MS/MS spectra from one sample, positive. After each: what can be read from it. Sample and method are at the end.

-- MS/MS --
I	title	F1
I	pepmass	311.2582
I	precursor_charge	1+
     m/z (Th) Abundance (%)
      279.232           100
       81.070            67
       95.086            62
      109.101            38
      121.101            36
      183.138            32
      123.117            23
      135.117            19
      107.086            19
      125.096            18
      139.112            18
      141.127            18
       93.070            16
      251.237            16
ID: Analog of FA 18:2;O; mass difference +14.0157, +CH2. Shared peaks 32, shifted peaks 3. Formula C19H34O3, [M+H]+. Treat the relationship as a lead only. RT 11.1 min.
Peak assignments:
m/z 279.232 C18H31O2+ loss of CH4O
m/z 251.237 C17H31O+ loss of C2H4O2
m/z 141.127 C9H17O+
m/z 139.112 C9H15O+
m/z 135.117 C10H15+
m/z 125.096 C8H13O+
m/z 123.117 C9H15+
m/z 121.101 C9H13+
m/z 109.101 C8H13+
m/z 107.086 C8H11+
m/z 95.086 C7H11+
m/z 93.070 C7H9+
m/z 81.070 C6H9+

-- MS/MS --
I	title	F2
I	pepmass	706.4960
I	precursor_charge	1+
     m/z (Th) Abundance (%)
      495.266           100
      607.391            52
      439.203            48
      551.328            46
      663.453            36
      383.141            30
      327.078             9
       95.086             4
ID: No confident match or formula. RT 11.1 min.

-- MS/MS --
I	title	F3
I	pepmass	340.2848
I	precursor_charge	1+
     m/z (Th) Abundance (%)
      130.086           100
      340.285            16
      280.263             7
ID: Composition C20H38NO3+; not identified further. RT 11.2 min.
Peak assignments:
m/z 340.285 C20H38NO3+ (precursor)
m/z 280.263 C18H34NO+ loss of C2H4O2
m/z 130.086 C6H12NO2+

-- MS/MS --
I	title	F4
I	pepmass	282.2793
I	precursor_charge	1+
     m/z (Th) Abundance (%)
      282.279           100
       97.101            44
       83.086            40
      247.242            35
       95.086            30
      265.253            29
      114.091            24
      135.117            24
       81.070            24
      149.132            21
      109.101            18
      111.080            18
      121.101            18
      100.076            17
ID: Composition C18H36NO+; not identified further. Likely class: Fatty Acyls. Possibly formed in the source. RT 11.3 min.
Peak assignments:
m/z 282.279 C18H36NO+ (precursor)
m/z 265.253 C18H33O+ loss of NH3
m/z 247.242 C18H31+ loss of H2O + NH3
m/z 149.132 C11H17+
m/z 135.117 C10H15+
m/z 121.101 C9H13+
m/z 114.091 C6H12NO+
m/z 111.080 C7H11O+
m/z 109.101 C8H13+
m/z 100.076 C5H10NO+
m/z 97.101 C7H13+
m/z 95.086 C7H11+
m/z 83.086 C6H11+
m/z 81.070 C6H9+

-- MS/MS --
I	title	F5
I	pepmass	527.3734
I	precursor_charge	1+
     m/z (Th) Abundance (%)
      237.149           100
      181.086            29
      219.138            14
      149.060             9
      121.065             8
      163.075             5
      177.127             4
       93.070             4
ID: Best ion formula, uncertain: C33H51O5+. RT 11.3 min.
Peak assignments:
m/z 237.149 C14H21O3+
m/z 219.138 C14H19O2+
m/z 181.086 C10H13O3+
m/z 177.127 C12H17O+
m/z 163.075 C10H11O2+
m/z 149.060 C9H9O2+
m/z 121.065 C8H9O+
m/z 93.070 C7H9+

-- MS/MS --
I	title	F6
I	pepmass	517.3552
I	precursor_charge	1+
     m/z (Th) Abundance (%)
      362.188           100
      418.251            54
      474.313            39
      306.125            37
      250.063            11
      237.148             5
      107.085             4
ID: Unknown. RT 11.3 min.

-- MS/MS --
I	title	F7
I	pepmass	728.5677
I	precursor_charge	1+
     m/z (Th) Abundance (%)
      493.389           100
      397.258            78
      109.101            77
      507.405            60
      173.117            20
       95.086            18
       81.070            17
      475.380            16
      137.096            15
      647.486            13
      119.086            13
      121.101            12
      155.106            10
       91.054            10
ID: Likely formula C41H74O9 ([M+NH4]+, ion C41H78NO9+). RT 11.5 min.
Peak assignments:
m/z 647.486 C39H67O7+ loss of C2H11NO2
m/z 507.405 C31H55O5+
m/z 493.389 C30H53O5+
m/z 397.258 C22H37O6+
m/z 173.117 C9H17O3+
m/z 155.106 C9H15O2+
m/z 137.096 C9H13O+
m/z 121.101 C9H13+
m/z 119.086 C9H11+
m/z 109.101 C8H13+
m/z 95.086 C7H11+
m/z 91.054 C7H7+
m/z 81.070 C6H9+

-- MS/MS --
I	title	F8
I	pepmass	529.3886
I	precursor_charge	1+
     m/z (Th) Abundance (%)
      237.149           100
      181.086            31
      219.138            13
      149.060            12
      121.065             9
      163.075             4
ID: Best ion formula, uncertain: C33H53O5+. RT 11.6 min.
Peak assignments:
m/z 237.149 C14H21O3+
m/z 219.138 C14H19O2+
m/z 181.086 C10H13O3+
m/z 163.075 C10H11O2+
m/z 149.060 C9H9O2+
m/z 121.065 C8H9O+

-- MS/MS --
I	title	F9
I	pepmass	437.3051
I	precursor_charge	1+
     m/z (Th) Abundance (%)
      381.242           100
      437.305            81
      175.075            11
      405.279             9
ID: Composition C29H41O3+; not identified further. RT 11.6 min.
Peak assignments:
m/z 437.305 C29H41O3+ (precursor)
m/z 405.279 C28H37O2+ loss of CH4O
m/z 381.242 C25H33O3+ loss of C4H8
m/z 175.075 C11H11O2+

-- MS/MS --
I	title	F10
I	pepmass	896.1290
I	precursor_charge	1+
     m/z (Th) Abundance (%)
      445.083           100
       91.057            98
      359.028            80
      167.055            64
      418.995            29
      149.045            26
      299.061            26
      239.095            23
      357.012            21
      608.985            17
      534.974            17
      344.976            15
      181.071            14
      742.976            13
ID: Unknown. RT 11.6 min.

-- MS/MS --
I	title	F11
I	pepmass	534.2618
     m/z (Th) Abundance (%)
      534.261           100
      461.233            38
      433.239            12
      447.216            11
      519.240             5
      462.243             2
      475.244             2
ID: Unknown. RT 11.6 min.

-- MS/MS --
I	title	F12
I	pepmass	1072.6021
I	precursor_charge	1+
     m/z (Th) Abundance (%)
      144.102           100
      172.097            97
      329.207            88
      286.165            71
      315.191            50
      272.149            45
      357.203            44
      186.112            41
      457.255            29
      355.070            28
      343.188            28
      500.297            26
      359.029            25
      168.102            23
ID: Likely formula C50H82N6O18 ([M+NH4]+, ion C50H86N7O18+). RT 11.6 min.
Peak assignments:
m/z 343.188 C17H23N6O2+
m/z 329.207 C16H29N2O5+
m/z 315.191 C15H27N2O5+
m/z 286.165 C14H24NO5+
m/z 272.149 C13H22NO5+
m/z 186.112 C9H16NO3+
m/z 172.097 C8H14NO3+
m/z 168.102 C9H14NO2+
m/z 144.102 C7H14NO2+

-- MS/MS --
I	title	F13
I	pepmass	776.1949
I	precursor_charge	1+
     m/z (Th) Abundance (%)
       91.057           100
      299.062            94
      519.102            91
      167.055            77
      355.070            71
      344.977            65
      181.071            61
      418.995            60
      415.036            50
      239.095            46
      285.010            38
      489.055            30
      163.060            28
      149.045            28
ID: Unassigned. RT 11.7 min.

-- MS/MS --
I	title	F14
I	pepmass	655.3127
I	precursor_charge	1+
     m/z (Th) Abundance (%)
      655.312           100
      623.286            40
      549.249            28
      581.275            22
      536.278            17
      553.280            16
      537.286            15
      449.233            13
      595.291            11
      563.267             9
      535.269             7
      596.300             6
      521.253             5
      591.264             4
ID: Likely formula C37H42N4O7 ([M+H]+, ion C37H43N4O7+). RT 11.8 min.
Chance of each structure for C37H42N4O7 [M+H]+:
C=Cc1c2[nH]c(c1C)C=C1NC(=C(C(=O)C(=O)OC)c3[nH]c(c(C)c3C(=O)OC)C=c3[nH]c(c(C)c3CC)=C2)C(CCC(=O)OC)C1C, p=0.07
C=Cc1c(C)c2cc3[nH]c(cc4nc(c(CC(=O)OC)c5nc(cc1[nH]2)C(C)=C5C(=O)OC)C(CCC(=O)OC)C4C)c(C)c3CCO, p=0.06
something else, p=0.87
Peak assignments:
m/z 655.312 C37H43N4O7+ (precursor)
m/z 623.286 C36H39N4O6+ loss of CH4O
m/z 595.291 C35H39N4O5+ loss of C2H4O2
m/z 581.275 C34H37N4O5+ loss of C3H6O2
m/z 553.280 C33H37N4O4+
m/z 549.249 C33H33N4O4+
m/z 537.286 C33H37N4O3+

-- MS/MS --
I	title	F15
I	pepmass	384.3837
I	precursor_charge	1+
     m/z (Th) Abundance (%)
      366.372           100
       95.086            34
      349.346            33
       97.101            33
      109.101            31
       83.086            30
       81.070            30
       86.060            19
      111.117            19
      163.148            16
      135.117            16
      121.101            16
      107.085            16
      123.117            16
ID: Composition C24H50NO2+; not identified further. RT 11.8 min.
Peak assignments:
m/z 366.372 C24H48NO+ loss of H2O
m/z 349.346 C24H45O+ loss of H2O + NH3
m/z 163.148 C12H19+
m/z 135.117 C10H15+
m/z 123.117 C9H15+
m/z 121.101 C9H13+
m/z 111.117 C8H15+
m/z 109.101 C8H13+
m/z 107.085 C8H11+
m/z 97.101 C7H13+
m/z 95.086 C7H11+
m/z 86.060 C4H8NO+
m/z 83.086 C6H11+
m/z 81.070 C6H9+

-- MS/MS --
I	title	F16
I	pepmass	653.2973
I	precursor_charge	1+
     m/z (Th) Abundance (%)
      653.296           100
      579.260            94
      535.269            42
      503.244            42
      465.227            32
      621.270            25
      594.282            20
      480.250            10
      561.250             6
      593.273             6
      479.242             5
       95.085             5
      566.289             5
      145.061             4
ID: Likely formula C37H40N4O7 ([M+H]+, ion C37H41N4O7+). RT 11.9 min.
Chance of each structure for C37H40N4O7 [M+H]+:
C=Cc1c(C)c2cc3nc(c4c5nc(cc6[nH]c(cc1[nH]2)c(C)c6CC)C(C)=C5C(=O)OC4(OC)C(=O)OC)C(CCC(=O)OC)C3C, p=0.30
C=Cc1c2[nH]c(c1C)C=C1N=C(C(=C(O)C(=O)OC)C3=NC(=CC4=NC(=C2)C(C)=C4CC)C(C)=C3C(=O)OC)C(CCC(=O)OC)C1C, p=0.24
CCC1=C(C=O)c2cc3[nH]c(cc4nc(c5c6[nH]c(cc1n2)c(C)c6C(=O)C5(OC)C(=O)OC)C(CCC(=O)OC)C4C)c(C)c3CC (in silico), p=0.03
something else, p=0.43
Peak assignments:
m/z 653.296 C37H41N4O7+ (precursor)
m/z 621.270 C36H37N4O6+ loss of CH4O
m/z 594.282 C35H38N4O5+•
m/z 579.260 C34H35N4O5+ loss of C3H6O2
m/z 566.289 C36H40NO5+ loss of CHN3O2
m/z 561.250 C34H33N4O4+ loss of C3H8O3
m/z 480.250 C27H34N3O5+
m/z 145.061 C5H9N2O3+
m/z 95.085 C7H11+

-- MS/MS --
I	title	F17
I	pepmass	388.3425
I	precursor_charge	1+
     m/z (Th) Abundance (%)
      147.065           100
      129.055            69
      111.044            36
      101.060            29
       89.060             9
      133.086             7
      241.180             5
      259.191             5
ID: [M+NH4]+ of C22H42O4: Di(2-ethylhexyl) adipate, CCCCC(CC)COC(=O)CCCCC(=O)OCC(CC)CCCC. RT 11.9 min.
Chance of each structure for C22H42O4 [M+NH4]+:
Di(2-ethylhexyl) adipate, CCCCC(CC)COC(=O)CCCCC(=O)OCC(CC)CCCC, p=0.91
something else, p=0.09
Peak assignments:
m/z 259.191 C14H27O4+ from *OC(=O)CCCCC(=O)OCC(CC)CCCC
m/z 147.065 C6H11O4+
m/z 129.055 C6H9O3+
m/z 111.044 C6H7O2+
m/z 101.060 C5H9O2+

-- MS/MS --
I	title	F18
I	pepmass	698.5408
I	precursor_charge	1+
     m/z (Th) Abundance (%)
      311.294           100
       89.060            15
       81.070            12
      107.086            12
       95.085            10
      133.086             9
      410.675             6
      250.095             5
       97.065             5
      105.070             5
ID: Likely formula C36H72O11 ([M+NH4]+, ion C36H76NO11+). RT 11.9 min.
Chance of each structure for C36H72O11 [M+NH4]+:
CCCCCCCCCCCCCCCCCC(=O)OCCOCCOCCOCCOCCOCCOCCOCCOCCO, p=0.49
something else, p=0.51
Peak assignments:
m/z 311.294 C20H39O2+
m/z 133.086 C6H13O3+
m/z 107.086 C8H11+
m/z 105.070 C8H9+
m/z 97.065 C6H9O+
m/z 95.085 C7H11+
m/z 89.060 C4H9O2+
m/z 81.070 C6H9+

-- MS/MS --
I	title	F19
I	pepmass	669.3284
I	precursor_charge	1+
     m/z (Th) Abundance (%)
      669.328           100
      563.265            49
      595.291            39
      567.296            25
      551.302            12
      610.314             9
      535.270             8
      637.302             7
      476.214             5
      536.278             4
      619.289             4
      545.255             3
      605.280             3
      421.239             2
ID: Likely formula C38H44N4O7 ([M+H]+, ion C38H45N4O7+). RT 12.0 min.
Chance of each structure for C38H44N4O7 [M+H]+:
CCc1c(C)c2[nH]c1=Cc1[nH]c3c(c1C)C(=O)C(C)(C(=O)OC)C3=C1NC(=Cc3[nH]c(c(CC(=O)OC)c3C)C=2)C(C)C1CCC(=O)OC, p=0.23
something else, p=0.77
Peak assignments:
m/z 669.328 C38H45N4O7+ (precursor)
m/z 637.302 C37H41N4O6+ loss of CH4O
m/z 595.291 C35H39N4O5+ loss of C3H6O2
m/z 567.296 C34H39N4O4+
m/z 563.265 C34H35N4O4+
m/z 545.255 C33H37O7+
m/z 421.239 C28H29N4+

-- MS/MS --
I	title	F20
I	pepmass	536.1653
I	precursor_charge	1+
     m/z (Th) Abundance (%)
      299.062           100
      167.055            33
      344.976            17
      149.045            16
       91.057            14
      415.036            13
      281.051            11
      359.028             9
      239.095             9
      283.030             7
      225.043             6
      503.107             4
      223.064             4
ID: Unassigned. RT 12.1 min.

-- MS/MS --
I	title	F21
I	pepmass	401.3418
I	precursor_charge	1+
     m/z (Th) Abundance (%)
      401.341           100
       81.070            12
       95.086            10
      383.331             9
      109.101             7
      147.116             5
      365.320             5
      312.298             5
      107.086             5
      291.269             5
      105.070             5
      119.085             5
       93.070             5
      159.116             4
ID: Likely formula C27H44O2 ([M+H]+, ion C27H45O2+). Likely class: Steroids and steroid derivatives. RT 12.2 min.
Chance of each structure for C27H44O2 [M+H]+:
5alpha-Cholestane-3,6-dione, CC(C)CCCC(C)C1CCC2C3CC(=O)C4CC(=O)CCC4(C)C3CCC12C, p=0.11
CC(C)CCCC(C)C1C=CC2C3CCC4C(=O)C(O)CCC4(C)C3CCC12C, p=0.06
alfacalcidol, C=C1C(=CC=C2CCCC3(C)C2CCC3C(C)CCCC(C)C)CC(O)CC1O, p=0.06
7-Oxocholesterol, CC(C)CCCC(C)C1CCC2C3C(=O)C=C4CC(O)CCC4(C)C3CCC12C, p=0.03
something else, p=0.74
Peak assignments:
m/z 401.341 C27H45O2+ (precursor)
m/z 383.331 C27H43O+ loss of H2O
m/z 365.320 C27H41+ loss of 2 H2O
m/z 291.269 C20H35O+
m/z 159.116 C12H15+
m/z 147.116 C11H15+
m/z 119.085 C9H11+
m/z 109.101 C8H13+
m/z 107.086 C8H11+
m/z 105.070 C8H9+
m/z 95.086 C7H11+
m/z 93.070 C7H9+
m/z 81.070 C6H9+

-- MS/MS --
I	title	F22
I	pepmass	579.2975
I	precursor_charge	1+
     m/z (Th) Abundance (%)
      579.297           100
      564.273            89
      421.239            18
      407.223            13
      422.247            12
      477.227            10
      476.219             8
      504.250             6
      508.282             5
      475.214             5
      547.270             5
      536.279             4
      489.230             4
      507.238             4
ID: Likely formula C35H38N4O4 ([M+H]+, ion C35H39N4O4+). RT 12.4 min.
Chance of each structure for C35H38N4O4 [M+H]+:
CCC1=C(C)C2=NC1=CC1=C(C)C3=C(O)CC(=C4NC(=C(C)C5=NC(=C2)C(C(C)=O)=C5C)C(C)C4CCC(=O)OC)C3=N1, p=0.13
CCC(O)=C1C2=NC(=C1C)C=C1NC(=C3CC(=O)C4=C(C)C(=CC5=NC(=C2)C(C)=C5CC)N=C34)C(CCC(=O)OC)C1C, p=0.06
something else, p=0.81
Peak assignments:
m/z 579.297 C35H39N4O4+ (precursor)
m/z 564.273 C34H36N4O4+•
m/z 547.270 C34H35N4O3+ loss of CH4O
m/z 507.238 C31H31N4O3+ loss of C4H8O
m/z 477.227 C30H29N4O2+
m/z 422.247 C30H32NO+

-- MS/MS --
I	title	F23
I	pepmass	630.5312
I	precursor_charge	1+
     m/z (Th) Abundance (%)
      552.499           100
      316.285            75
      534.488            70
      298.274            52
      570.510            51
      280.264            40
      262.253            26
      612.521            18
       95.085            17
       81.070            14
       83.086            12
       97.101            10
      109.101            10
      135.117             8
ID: Likely formula C36H71NO7 ([M+H]+, ion C36H72NO7+). RT 12.4 min.
Peak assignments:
m/z 612.521 C36H70NO6+ loss of H2O
m/z 570.510 C34H68NO5+ loss of C2H4O2
m/z 552.499 C34H66NO4+ loss of C2H6O3
m/z 534.488 C34H64NO3+ loss of C2H8O4
m/z 316.285 C18H38NO3+
m/z 298.274 C18H36NO2+
m/z 280.264 C18H34NO+
m/z 262.253 C18H32N+
m/z 135.117 C10H15+
m/z 109.101 C8H13+
m/z 97.101 C7H13+
m/z 95.085 C7H11+
m/z 83.086 C6H11+
m/z 81.070 C6H9+

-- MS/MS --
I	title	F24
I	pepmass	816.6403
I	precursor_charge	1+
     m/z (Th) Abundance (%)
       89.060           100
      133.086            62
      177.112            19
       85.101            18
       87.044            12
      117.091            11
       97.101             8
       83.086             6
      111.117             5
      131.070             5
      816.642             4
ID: Likely formula C42H86O13 ([M+NH4]+, ion C42H90NO13+). RT 12.5 min.
Chance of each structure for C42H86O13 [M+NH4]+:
CCCCCCCCCCCCCCCCCCOCCOCCOCCOCCOCCOCCOCCOCCOCCOCCOCCOCCO, p=0.30
something else, p=0.70
Peak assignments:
m/z 816.642 C42H90NO13+ (precursor)
m/z 177.112 C8H17O4+
m/z 133.086 C6H13O3+
m/z 131.070 C6H11O3+
m/z 117.091 C6H13O2+
m/z 111.117 C8H15+
m/z 97.101 C7H13+
m/z 89.060 C4H9O2+
m/z 87.044 C4H7O2+
m/z 85.101 C6H13+
m/z 83.086 C6H11+

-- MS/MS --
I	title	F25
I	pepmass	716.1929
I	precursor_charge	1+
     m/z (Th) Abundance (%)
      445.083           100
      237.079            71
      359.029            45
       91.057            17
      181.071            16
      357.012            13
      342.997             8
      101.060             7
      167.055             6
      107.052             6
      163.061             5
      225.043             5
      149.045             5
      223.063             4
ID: Unknown. RT 12.6 min.

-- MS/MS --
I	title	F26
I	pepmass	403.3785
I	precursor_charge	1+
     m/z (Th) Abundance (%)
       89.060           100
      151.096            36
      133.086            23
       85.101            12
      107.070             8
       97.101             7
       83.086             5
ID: Composition C24H51O4+; not identified further. RT 12.7 min.
Peak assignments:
m/z 151.096 C6H15O4+
m/z 107.070 C4H11O3+
m/z 97.101 C7H13+
m/z 85.101 C6H13+
m/z 83.086 C6H11+

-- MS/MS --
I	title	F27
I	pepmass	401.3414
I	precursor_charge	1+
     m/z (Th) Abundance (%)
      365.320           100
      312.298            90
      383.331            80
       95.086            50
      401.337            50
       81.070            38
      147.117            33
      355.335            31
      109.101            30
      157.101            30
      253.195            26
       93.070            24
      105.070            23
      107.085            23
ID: Composition C27H45O2+; not identified further. RT 12.8 min.
Chance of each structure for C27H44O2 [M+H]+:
alfacalcidol, C=C1C(=CC=C2CCCC3(C)C2CCC3C(C)CCCC(C)C)CC(O)CC1O, p=0.39
CC(C)CCCC(C)C1CCC2C3C(C=O)=C4CC(O)CCC4(C)C3CCC12C, p=0.07
7-Dehydrocholesterol 5,6-oxide, CC(C)CCCC(C)C1CCC2C3=CC4OC45CC(O)CCC5(C)C3CCC21C, p=0.05
Cholesta-5,7-diene-1,3-diol, CC(C)CCCC(C)C1CCC2C3=CC=C4CC(O)CC(O)C4(C)C3CCC21C, p=0.05
something else, p=0.44
Peak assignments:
m/z 401.337 C27H45O2+ (precursor)
m/z 383.331 C27H43O+ loss of H2O
m/z 365.320 C27H41+ loss of 2 H2O
m/z 355.335 C26H43+ loss of CH2O2
m/z 157.101 C12H13+
m/z 147.117 C11H15+
m/z 109.101 C8H13+
m/z 107.085 C8H11+
m/z 105.070 C8H9+
m/z 95.086 C7H11+
m/z 93.070 C7H9+
m/z 81.070 C6H9+

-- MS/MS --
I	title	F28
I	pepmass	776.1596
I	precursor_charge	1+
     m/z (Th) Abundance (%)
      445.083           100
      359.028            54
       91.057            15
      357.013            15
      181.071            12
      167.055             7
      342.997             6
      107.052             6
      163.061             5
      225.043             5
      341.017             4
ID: No annotation. RT 13.0 min.

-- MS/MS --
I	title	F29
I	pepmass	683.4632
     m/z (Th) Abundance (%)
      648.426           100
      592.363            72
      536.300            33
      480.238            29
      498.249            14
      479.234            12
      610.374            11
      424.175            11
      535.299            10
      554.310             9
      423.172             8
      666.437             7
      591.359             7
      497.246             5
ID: Unknown. RT 13.0 min.

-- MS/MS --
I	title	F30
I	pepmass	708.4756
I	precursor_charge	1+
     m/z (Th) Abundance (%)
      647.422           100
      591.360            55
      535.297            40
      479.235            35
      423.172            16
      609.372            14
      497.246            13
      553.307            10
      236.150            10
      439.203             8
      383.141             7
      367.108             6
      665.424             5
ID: No annotation. RT 13.0 min.

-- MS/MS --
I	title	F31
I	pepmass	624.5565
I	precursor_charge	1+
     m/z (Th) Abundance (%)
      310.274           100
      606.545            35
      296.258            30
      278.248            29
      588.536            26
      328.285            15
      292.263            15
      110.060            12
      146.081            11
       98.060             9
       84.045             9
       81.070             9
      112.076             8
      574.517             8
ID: Composition C38H74NO5+; not identified further. RT 13.0 min.
Peak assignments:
m/z 606.545 C38H72NO4+ loss of H2O
m/z 588.536 C38H70NO3+ loss of 2 H2O
m/z 328.285 C19H38NO3+
m/z 310.274 C19H36NO2+
m/z 296.258 C18H34NO2+
m/z 292.263 C19H34NO+
m/z 278.248 C18H32NO+
m/z 146.081 C6H12NO3+
m/z 112.076 C6H10NO+
m/z 110.060 C6H8NO+
m/z 98.060 C5H8NO+
m/z 84.045 C4H6NO+
m/z 81.070 C6H9+

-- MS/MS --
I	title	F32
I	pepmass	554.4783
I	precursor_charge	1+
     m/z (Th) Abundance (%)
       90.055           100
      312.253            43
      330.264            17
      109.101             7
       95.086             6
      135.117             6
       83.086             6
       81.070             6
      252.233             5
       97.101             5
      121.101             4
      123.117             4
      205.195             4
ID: Composition C33H64NO5+; not identified further. RT 13.1 min.
Peak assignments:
m/z 330.264 C18H36NO4+
m/z 312.253 C18H34NO3+
m/z 252.233 C16H30NO+
m/z 205.195 C15H25+
m/z 135.117 C10H15+
m/z 123.117 C9H15+
m/z 121.101 C9H13+
m/z 109.101 C8H13+
m/z 97.101 C7H13+
m/z 95.086 C7H11+
m/z 90.055 C3H8NO2+
m/z 83.086 C6H11+
m/z 81.070 C6H9+

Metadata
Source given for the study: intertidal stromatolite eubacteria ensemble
Mass spectrometer: Q Exactive
Study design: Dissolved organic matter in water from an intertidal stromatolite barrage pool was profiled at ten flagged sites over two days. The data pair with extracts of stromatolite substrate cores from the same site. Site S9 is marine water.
Run details: method: C18 reverse phase, positive ESI, Q Exactive; site: S9; setting: marine water; material: pool water (dissolved organic matter)
Title: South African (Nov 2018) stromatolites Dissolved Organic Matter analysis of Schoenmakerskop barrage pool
